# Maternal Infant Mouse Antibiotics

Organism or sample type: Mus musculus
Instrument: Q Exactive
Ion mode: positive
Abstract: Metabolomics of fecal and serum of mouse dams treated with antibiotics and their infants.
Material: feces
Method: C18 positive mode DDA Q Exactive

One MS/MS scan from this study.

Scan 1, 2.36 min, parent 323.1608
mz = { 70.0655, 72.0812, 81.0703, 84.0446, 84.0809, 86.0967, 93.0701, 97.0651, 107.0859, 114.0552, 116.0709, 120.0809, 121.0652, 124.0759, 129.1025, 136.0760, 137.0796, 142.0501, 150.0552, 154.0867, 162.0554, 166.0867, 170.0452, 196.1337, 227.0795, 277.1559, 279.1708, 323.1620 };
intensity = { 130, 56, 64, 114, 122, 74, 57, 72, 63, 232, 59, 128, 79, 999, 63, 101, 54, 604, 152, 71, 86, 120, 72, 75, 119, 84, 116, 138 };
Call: Tentative composition C16H23N2O5+.
Assigned peaks: 70.0655: C4H8N+; 72.0812: C4H10N+; 81.0703: C6H9+; 84.0446: C4H6NO+; 84.0809: C5H10N+; 86.0967: C5H12N+; 93.0701: C7H9+; 97.0651: C6H9O+; 107.0859: C8H11+; 114.0552: C5H8NO2+; 116.0709: C5H10NO2+; 120.0809: C8H10N+; 121.0652: C8H9O+; 124.0759: C7H10NO+ (loss of C9H13NO4); 129.1025: C6H13N2O+ (loss of C10H10O4); 136.0760: C8H10NO+ (loss of C8H13NO4); 142.0501: C6H8NO3+ (loss of C10H15NO2); 150.0552: C8H8NO2+ (loss of C8H15NO3); 154.0867: C8H12NO2+ (loss of C8H11NO3); 162.0554: C9H8NO2+ (loss of C7H15NO3); 166.0867: C9H12NO2+ (loss of C7H11NO3); 170.0452: C7H8NO4+ (loss of C9H15NO); 196.1337: C11H18NO2+ (loss of C5H5NO3); 227.0795: C10H13NO5+•; 277.1559: C15H21N2O3+ (loss of CH2O2); 279.1708: C15H23N2O3+ (loss of CO2); 323.1620: C16H23N2O5+ (precursor)
